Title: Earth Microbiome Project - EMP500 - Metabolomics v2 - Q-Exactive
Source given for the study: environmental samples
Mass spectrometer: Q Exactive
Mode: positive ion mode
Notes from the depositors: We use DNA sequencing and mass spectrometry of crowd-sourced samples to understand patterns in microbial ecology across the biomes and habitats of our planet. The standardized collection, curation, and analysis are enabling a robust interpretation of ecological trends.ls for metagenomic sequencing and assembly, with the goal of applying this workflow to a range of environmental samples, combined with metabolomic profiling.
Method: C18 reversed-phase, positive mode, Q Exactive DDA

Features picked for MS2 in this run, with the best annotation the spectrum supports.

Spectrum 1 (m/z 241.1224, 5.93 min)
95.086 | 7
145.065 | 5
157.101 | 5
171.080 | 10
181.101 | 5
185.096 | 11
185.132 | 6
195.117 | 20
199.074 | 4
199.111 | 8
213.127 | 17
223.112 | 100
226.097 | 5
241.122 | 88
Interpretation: Composition C16H17O2+; not identified further. Estimated probability 0.99.
Peak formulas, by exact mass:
m/z 241.122 precursor
m/z 223.112 C16H15O+
m/z 213.127 C15H17O+
m/z 199.111 C14H15O+
m/z 195.117 C15H15+
m/z 185.132 C14H17+
m/z 185.096 C13H13O+
m/z 181.101 C14H13+
m/z 171.080 C12H11O+
m/z 157.101 C12H13+
m/z 145.065 C10H9O+
m/z 95.086 C7H11+

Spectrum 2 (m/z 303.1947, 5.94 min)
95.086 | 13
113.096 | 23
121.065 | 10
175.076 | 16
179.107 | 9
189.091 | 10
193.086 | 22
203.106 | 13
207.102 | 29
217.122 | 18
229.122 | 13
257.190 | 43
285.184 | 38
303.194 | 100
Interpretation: No confident match or formula.

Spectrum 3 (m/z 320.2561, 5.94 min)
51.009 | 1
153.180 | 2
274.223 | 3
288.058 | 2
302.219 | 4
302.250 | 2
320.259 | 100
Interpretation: Unknown.

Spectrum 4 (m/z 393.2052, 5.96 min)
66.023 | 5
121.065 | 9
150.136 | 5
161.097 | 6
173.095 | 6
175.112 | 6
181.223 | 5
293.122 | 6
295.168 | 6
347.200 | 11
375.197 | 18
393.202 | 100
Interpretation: Unknown.

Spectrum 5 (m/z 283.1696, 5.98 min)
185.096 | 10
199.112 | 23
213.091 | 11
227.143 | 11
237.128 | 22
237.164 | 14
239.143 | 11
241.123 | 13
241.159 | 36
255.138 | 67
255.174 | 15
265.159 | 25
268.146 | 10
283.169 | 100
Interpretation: Composition C19H23O2+; not identified further. Estimated probability 0.99.
Peak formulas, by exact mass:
m/z 283.169 precursor
m/z 268.146 C18H20O2+•
m/z 265.159 C19H21O+
m/z 255.174 C18H23O+
m/z 255.138 C17H19O2+
m/z 241.159 C17H21O+
m/z 241.123 C16H17O2+
m/z 239.143 C17H19O+
m/z 237.164 C18H21+
m/z 237.128 C17H17O+
m/z 227.143 C16H19O+
m/z 213.091 C14H13O2+
m/z 199.112 C14H15O+
m/z 185.096 C13H13O+

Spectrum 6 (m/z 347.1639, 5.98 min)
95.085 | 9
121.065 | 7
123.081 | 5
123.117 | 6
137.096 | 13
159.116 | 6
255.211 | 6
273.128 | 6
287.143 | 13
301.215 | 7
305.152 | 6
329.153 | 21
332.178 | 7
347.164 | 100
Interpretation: Tentative composition C23H23O3+. Estimated probability 0.81.
Peak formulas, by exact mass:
m/z 347.164 precursor
m/z 329.153 C23H21O2+
m/z 305.152 C21H21O2+
m/z 287.143 C21H19O+
m/z 273.128 C20H17O+
m/z 159.116 C12H15+
m/z 137.096 C9H13O+
m/z 123.117 C9H15+
m/z 123.081 C8H11O+
m/z 121.065 C8H9O+
m/z 95.085 C7H11+

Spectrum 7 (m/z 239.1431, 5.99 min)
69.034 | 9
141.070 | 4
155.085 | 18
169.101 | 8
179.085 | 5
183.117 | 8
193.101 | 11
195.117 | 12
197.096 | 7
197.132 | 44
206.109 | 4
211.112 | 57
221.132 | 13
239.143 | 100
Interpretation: Composition C17H19O+; not identified further. Estimated probability 0.99.
Peak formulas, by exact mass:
m/z 239.143 precursor
m/z 221.132 C17H17+
m/z 211.112 C15H15O+
m/z 197.132 C15H17+
m/z 197.096 C14H13O+
m/z 195.117 C15H15+
m/z 193.101 C15H13+
m/z 183.117 C14H15+
m/z 179.085 C14H11+
m/z 169.101 C13H13+
m/z 155.085 C12H11+
m/z 141.070 C11H9+
m/z 69.034 C4H5O+

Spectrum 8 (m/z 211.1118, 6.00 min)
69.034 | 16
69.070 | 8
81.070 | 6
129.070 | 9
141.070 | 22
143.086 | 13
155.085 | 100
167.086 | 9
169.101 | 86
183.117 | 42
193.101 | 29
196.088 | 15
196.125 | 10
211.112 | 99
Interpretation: Composition C15H15O+; not identified further. Estimated probability 1.00. Co-elutes with 7, which gives this ion as a fragment: possibly formed in the source.
Peak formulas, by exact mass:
m/z 211.112 precursor
m/z 196.088 C14H12O+•
m/z 193.101 C15H13+
m/z 183.117 C14H15+
m/z 169.101 C13H13+
m/z 167.086 C13H11+
m/z 155.085 C12H11+
m/z 143.086 C11H11+
m/z 141.070 C11H9+
m/z 129.070 C10H9+
m/z 81.070 C6H9+
m/z 69.070 C5H9+
m/z 69.034 C4H5O+

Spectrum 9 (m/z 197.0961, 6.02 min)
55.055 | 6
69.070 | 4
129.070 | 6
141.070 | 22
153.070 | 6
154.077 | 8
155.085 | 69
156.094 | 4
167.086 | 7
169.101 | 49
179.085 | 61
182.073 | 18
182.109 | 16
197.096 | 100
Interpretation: C14H13O+; most likely C14H12O as [M+H]+. No structure assigned. Estimated probability 0.91.
Possible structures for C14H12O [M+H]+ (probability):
1-Keto-1,2,3,4-tetrahydrophenanthrene, O=C1CCCc2c1ccc1ccccc21 0.12
2,3-dihydro-1H-phenanthren-4-one, O=C1CCCc2ccc3ccccc3c21 0.06
something else 0.82
Peak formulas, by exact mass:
m/z 197.096 precursor
m/z 182.073 C13H10O+•
m/z 179.085 C14H11+
m/z 169.101 C13H13+
m/z 167.086 C13H11+
m/z 155.085 C12H11+
m/z 154.077 C12H10+•
m/z 153.070 C12H9+
m/z 141.070 C11H9+
m/z 129.070 C10H9+
m/z 55.055 C4H7+

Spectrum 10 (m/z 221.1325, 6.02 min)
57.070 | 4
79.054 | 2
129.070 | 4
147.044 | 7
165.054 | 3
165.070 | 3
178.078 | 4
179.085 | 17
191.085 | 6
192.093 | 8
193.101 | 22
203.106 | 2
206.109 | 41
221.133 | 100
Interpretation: Composition C17H17+; not identified further. Estimated probability 1.00.
Peak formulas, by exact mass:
m/z 221.133 precursor
m/z 206.109 C16H14+•
m/z 193.101 C15H13+
m/z 192.093 C15H12+•
m/z 191.085 C15H11+
m/z 179.085 C14H11+
m/z 178.078 C14H10+•
m/z 165.070 C13H9+
m/z 129.070 C10H9+
m/z 79.054 C6H7+
m/z 57.070 C4H9+

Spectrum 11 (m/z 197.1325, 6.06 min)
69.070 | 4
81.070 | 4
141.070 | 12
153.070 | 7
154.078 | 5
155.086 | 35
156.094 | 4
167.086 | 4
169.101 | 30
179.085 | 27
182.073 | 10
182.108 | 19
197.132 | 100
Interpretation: Composition C15H17+; not identified further. Estimated probability 1.00.
Peak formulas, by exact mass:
m/z 197.132 precursor
m/z 182.108 C14H14+•
m/z 169.101 C13H13+
m/z 167.086 C13H11+
m/z 156.094 C12H12+•
m/z 155.086 C12H11+
m/z 154.078 C12H10+•
m/z 153.070 C12H9+
m/z 141.070 C11H9+
m/z 81.070 C6H9+
m/z 69.070 C5H9+

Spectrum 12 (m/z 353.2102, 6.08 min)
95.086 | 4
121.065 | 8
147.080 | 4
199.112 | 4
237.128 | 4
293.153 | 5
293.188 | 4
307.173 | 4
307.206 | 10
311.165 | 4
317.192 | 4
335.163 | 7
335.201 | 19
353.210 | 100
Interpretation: Tentative composition C23H29O3+. Estimated probability 0.82.
Peak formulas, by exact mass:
m/z 353.210 precursor
m/z 335.201 C23H27O2+
m/z 311.165 C20H23O3+
m/z 307.206 C22H27O+
m/z 293.153 C20H21O2+
m/z 237.128 C17H17O+
m/z 199.112 C14H15O+
m/z 147.080 C10H11O+
m/z 121.065 C8H9O+
m/z 95.086 C7H11+

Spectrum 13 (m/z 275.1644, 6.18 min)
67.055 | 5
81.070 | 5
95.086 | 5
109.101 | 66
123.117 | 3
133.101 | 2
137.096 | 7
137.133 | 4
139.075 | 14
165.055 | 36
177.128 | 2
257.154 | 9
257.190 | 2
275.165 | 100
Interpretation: Composition C17H23O3+; not identified further. Estimated probability 1.00.
Peak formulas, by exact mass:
m/z 275.165 precursor
m/z 257.154 C17H21O2+
m/z 165.055 C9H9O3+
m/z 139.075 C8H11O2+
m/z 137.133 C10H17+
m/z 137.096 C9H13O+
m/z 123.117 C9H15+
m/z 109.101 C8H13+
m/z 95.086 C7H11+
m/z 81.070 C6H9+
m/z 67.055 C5H7+

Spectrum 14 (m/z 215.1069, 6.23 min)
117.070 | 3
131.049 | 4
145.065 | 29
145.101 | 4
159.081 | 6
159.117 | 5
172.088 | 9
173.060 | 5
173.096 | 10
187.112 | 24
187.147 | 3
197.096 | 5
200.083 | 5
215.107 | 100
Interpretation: Composition C14H15O2+; not identified further. Estimated probability 1.00.
Peak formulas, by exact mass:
m/z 215.107 precursor
m/z 200.083 C13H12O2+•
m/z 197.096 C14H13O+
m/z 187.112 C13H15O+
m/z 173.096 C12H13O+
m/z 173.060 C11H9O2+
m/z 172.088 C12H12O+•
m/z 159.117 C12H15+
m/z 159.081 C11H11O+
m/z 145.101 C11H13+
m/z 145.065 C10H9O+
m/z 131.049 C9H7O+
m/z 117.070 C9H9+

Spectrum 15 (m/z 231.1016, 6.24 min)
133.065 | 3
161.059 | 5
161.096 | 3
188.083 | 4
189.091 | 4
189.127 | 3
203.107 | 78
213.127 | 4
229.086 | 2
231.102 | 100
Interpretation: Composition C14H15O3+; not identified further. Estimated probability 0.99.
Peak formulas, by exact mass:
m/z 231.102 precursor
m/z 203.107 C13H15O2+
m/z 189.091 C12H13O2+
m/z 161.059 C10H9O2+
m/z 133.065 C9H9O+

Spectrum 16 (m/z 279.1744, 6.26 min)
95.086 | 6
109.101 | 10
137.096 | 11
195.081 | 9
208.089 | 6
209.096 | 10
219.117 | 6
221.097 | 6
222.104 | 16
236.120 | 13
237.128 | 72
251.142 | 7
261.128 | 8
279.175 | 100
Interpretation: Composition C20H23O+; not identified further. Estimated probability 0.99.
Peak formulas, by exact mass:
m/z 279.175 precursor
m/z 237.128 C17H17O+
m/z 236.120 C17H16O+•
m/z 222.104 C16H14O+•
m/z 221.097 C16H13O+
m/z 219.117 C17H15+
m/z 209.096 C15H13O+
m/z 195.081 C14H11O+
m/z 137.096 C9H13O+
m/z 109.101 C8H13+
m/z 95.086 C7H11+

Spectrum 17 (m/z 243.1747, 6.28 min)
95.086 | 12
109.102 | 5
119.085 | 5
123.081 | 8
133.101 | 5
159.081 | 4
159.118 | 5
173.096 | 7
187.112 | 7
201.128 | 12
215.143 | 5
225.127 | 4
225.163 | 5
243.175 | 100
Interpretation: Composition C17H23O+; not identified further. Estimated probability 1.00.
Peak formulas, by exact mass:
m/z 243.175 precursor
m/z 225.163 C17H21+
m/z 215.143 C15H19O+
m/z 201.128 C14H17O+
m/z 187.112 C13H15O+
m/z 173.096 C12H13O+
m/z 159.118 C12H15+
m/z 159.081 C11H11O+
m/z 133.101 C10H13+
m/z 123.081 C8H11O+
m/z 119.085 C9H11+
m/z 109.102 C8H13+
m/z 95.086 C7H11+

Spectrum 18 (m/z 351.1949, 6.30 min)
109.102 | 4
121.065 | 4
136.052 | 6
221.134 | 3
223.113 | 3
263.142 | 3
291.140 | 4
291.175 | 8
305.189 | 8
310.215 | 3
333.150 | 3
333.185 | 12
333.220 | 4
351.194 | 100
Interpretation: Precursor ion composition C23H27O3+; no structure assigned.
Peak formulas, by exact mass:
m/z 351.194 precursor
m/z 333.185 C23H25O2+
m/z 305.189 C22H25O+
m/z 291.175 C21H23O+
m/z 223.113 C16H15O+
m/z 136.052 C8H8O2+•
m/z 121.065 C8H9O+
m/z 109.102 C8H13+

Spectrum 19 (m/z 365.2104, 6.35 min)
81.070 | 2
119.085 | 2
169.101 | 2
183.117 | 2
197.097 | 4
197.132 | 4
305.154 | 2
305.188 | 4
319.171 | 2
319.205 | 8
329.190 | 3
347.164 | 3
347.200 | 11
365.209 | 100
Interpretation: Tentative composition C24H29O3+. Estimated probability 0.83.
Peak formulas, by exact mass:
m/z 365.209 precursor
m/z 347.200 C24H27O2+
m/z 329.190 C24H25O+
m/z 319.205 C23H27O+
m/z 305.154 C21H21O2+
m/z 197.132 C15H17+
m/z 197.097 C14H13O+
m/z 183.117 C14H15+
m/z 169.101 C13H13+
m/z 119.085 C9H11+
m/z 81.070 C6H9+

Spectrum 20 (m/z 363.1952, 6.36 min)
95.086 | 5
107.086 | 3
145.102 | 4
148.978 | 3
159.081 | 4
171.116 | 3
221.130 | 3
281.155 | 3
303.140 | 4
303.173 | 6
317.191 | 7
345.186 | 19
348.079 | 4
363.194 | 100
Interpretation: Composition C24H27O3+; not identified further. Estimated probability 0.94.
Possible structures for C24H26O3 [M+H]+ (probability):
CC12C=CC(=O)C=C1C1CC1C1C2C=CC2(C)C1C1CC1C21CCC(=O)O1 0.05
CC1(C)CCC(C)(C)c2cc(C(=CC3=CCC(=C=O)C=C3)C(=O)O)ccc21 0.05
something else 0.90
Peak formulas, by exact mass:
m/z 363.194 precursor
m/z 345.186 C24H25O2+
m/z 317.191 C23H25O+
m/z 171.116 C13H15+
m/z 159.081 C11H11O+
m/z 145.102 C11H13+
m/z 107.086 C8H11+
m/z 95.086 C7H11+

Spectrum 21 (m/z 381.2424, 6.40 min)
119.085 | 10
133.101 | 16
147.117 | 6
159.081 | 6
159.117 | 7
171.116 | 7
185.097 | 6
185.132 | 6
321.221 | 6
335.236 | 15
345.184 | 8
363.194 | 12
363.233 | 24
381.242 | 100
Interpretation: Composition C25H33O3+; not identified further. Estimated probability 0.99.
Peak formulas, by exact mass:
m/z 381.242 precursor
m/z 363.233 C25H31O2+
m/z 335.236 C24H31O+
m/z 321.221 C23H29O+
m/z 185.132 C14H17+
m/z 185.097 C13H13O+
m/z 171.116 C13H15+
m/z 159.117 C12H15+
m/z 159.081 C11H11O+
m/z 147.117 C11H15+
m/z 133.101 C10H13+
m/z 119.085 C9H11+

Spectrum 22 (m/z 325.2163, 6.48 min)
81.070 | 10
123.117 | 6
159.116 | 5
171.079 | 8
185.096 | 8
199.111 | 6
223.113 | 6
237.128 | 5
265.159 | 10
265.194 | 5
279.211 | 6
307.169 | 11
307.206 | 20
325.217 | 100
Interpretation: Composition C22H29O2+; not identified further. Estimated probability 1.00.
Peak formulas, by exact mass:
m/z 325.217 precursor
m/z 307.206 C22H27O+
m/z 279.211 C21H27+
m/z 265.159 C19H21O+
m/z 237.128 C17H17O+
m/z 199.111 C14H15O+
m/z 185.096 C13H13O+
m/z 171.079 C12H11O+
m/z 159.116 C12H15+
m/z 123.117 C9H15+
m/z 81.070 C6H9+

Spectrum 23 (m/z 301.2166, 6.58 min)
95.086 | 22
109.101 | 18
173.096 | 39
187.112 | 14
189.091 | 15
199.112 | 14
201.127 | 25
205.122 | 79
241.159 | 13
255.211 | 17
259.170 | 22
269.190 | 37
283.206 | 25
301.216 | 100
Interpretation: Composition C20H29O2+; not identified further. Estimated probability 1.00.
Peak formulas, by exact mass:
m/z 301.216 precursor
m/z 283.206 C20H27O+
m/z 269.190 C19H25O+
m/z 259.170 C17H23O2+
m/z 255.211 C19H27+
m/z 241.159 C17H21O+
m/z 205.122 C13H17O2+
m/z 201.127 C14H17O+
m/z 199.112 C14H15O+
m/z 189.091 C12H13O2+
m/z 187.112 C13H15O+
m/z 173.096 C12H13O+
m/z 109.101 C8H13+
m/z 95.086 C7H11+

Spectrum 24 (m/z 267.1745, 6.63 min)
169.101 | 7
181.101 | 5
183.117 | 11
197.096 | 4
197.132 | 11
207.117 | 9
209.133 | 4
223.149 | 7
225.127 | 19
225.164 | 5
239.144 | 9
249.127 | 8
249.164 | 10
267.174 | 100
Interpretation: Composition C19H23O+; not identified further. Estimated probability 1.00.
Peak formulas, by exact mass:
m/z 267.174 precursor
m/z 249.164 C19H21+
m/z 239.144 C17H19O+
m/z 225.164 C17H21+
m/z 225.127 C16H17O+
m/z 223.149 C17H19+
m/z 209.133 C16H17+
m/z 207.117 C16H15+
m/z 197.132 C15H17+
m/z 197.096 C14H13O+
m/z 183.117 C14H15+
m/z 181.101 C14H13+
m/z 169.101 C13H13+

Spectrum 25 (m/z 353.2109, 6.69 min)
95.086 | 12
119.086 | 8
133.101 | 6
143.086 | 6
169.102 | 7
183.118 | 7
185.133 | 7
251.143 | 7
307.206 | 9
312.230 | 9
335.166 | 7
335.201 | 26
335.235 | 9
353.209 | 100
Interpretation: Composition C23H29O3+; not identified further. Estimated probability 0.98.
Possible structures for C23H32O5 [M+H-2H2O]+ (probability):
CC12CCC(O)CC1CCC1C2CC(=O)C2(C)C(C3=CC(=O)OC3)CCC12O 0.18
cannogenin, CC12CCC3C(CCC4CC(O)CCC43C=O)C1(O)CCC2C1=CC(=O)OC1 0.07
something else 0.75
Peak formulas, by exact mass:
m/z 353.209 precursor
m/z 335.201 C23H27O2+
m/z 307.206 C22H27O+
m/z 251.143 C18H19O+
m/z 185.133 C14H17+
m/z 183.118 C14H15+
m/z 169.102 C13H13+
m/z 143.086 C11H11+
m/z 133.101 C10H13+
m/z 119.086 C9H11+
m/z 95.086 C7H11+

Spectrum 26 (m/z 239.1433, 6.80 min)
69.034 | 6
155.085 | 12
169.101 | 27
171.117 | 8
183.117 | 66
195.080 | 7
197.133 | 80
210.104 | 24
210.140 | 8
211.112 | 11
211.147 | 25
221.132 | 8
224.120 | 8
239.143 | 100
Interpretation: Composition C17H19O+; not identified further. Estimated probability 0.93.
Peak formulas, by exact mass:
m/z 239.143 precursor
m/z 224.120 C16H16O+•
m/z 221.132 C17H17+
m/z 211.147 C16H19+
m/z 211.112 C15H15O+
m/z 210.104 C15H14O+•
m/z 197.133 C15H17+
m/z 195.080 C14H11O+
m/z 183.117 C14H15+
m/z 171.117 C13H15+
m/z 169.101 C13H13+
m/z 155.085 C12H11+
m/z 69.034 C4H5O+

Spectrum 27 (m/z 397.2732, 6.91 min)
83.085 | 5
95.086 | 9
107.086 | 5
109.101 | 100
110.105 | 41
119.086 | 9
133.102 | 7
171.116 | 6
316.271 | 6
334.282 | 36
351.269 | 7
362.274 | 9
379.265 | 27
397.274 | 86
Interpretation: Composition C26H37O3+; not identified further. Estimated probability 0.97.
Peak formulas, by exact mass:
m/z 397.274 precursor
m/z 379.265 C26H35O2+
m/z 351.269 C25H35O+
m/z 133.102 C10H13+
m/z 119.086 C9H11+
m/z 109.101 C8H13+
m/z 107.086 C8H11+
m/z 95.086 C7H11+
m/z 83.085 C6H11+

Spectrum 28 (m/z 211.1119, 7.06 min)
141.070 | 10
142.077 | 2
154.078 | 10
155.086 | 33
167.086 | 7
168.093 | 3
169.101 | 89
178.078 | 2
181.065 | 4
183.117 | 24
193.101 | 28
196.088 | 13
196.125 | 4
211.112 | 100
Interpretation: Composition C15H15O+; not identified further. Estimated probability 1.00.
Peak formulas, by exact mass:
m/z 211.112 precursor
m/z 196.088 C14H12O+•
m/z 193.101 C15H13+
m/z 183.117 C14H15+
m/z 181.065 C13H9O+
m/z 169.101 C13H13+
m/z 167.086 C13H11+
m/z 155.086 C12H11+
m/z 154.078 C12H10+•
m/z 141.070 C11H9+

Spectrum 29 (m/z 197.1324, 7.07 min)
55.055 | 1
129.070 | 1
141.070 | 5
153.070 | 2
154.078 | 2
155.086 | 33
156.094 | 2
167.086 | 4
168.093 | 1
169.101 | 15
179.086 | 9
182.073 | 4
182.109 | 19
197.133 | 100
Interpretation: Composition C15H17+; not identified further. Estimated probability 1.00.
Peak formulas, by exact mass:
m/z 197.133 precursor
m/z 182.109 C14H14+•
m/z 169.101 C13H13+
m/z 167.086 C13H11+
m/z 155.086 C12H11+
m/z 153.070 C12H9+
m/z 141.070 C11H9+

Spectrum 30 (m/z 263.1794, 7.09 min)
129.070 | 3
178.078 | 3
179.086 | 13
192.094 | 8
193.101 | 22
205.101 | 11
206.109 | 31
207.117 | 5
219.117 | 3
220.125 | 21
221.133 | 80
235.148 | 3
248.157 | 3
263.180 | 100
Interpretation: Composition C20H23+; not identified further. Estimated probability 0.97.
Peak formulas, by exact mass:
m/z 263.180 precursor
m/z 235.148 C18H19+
m/z 221.133 C17H17+
m/z 220.125 C17H16+•
m/z 207.117 C16H15+
m/z 206.109 C16H14+•
m/z 205.101 C16H13+
m/z 193.101 C15H13+
m/z 179.086 C14H11+

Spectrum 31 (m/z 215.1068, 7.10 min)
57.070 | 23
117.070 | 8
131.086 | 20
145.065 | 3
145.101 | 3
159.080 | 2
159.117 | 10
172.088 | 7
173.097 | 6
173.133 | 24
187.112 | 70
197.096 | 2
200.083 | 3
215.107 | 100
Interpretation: Composition C14H15O2+; not identified further. Estimated probability 1.00.
Possible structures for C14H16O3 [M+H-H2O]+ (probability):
fraxinellone, CC1=C2C(=O)OC(c3ccoc3)C2(C)CCC1 0.30
2-(2,2-dimethylchromen-6-yl)propanoic acid, CC(C(=O)O)c1ccc2c(c1)C=CC(C)(C)O2 0.04
something else 0.66
Peak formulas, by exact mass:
m/z 215.107 precursor
m/z 187.112 C13H15O+
m/z 173.097 C12H13O+
m/z 172.088 C12H12O+•
m/z 159.117 C12H15+
m/z 145.101 C11H13+
m/z 145.065 C10H9O+
m/z 131.086 C10H11+
m/z 117.070 C9H9+
m/z 57.070 C4H9+

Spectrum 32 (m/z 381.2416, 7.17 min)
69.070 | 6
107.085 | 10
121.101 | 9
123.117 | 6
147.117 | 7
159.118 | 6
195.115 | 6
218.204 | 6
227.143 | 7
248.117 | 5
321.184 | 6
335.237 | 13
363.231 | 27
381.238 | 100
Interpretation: Not annotated.

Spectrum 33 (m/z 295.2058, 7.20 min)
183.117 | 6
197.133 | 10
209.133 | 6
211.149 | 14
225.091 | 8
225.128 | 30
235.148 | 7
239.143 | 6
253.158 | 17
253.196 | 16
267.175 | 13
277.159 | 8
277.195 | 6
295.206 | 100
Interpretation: Composition C21H27O+; not identified further. Estimated probability 0.91.
Peak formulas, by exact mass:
m/z 295.206 precursor
m/z 277.195 C21H25+
m/z 267.175 C19H23O+
m/z 253.196 C19H25+
m/z 253.158 C18H21O+
m/z 239.143 C17H19O+
m/z 235.148 C18H19+
m/z 225.128 C16H17O+
m/z 211.149 C16H19+
m/z 209.133 C16H17+
m/z 197.133 C15H17+
m/z 183.117 C14H15+
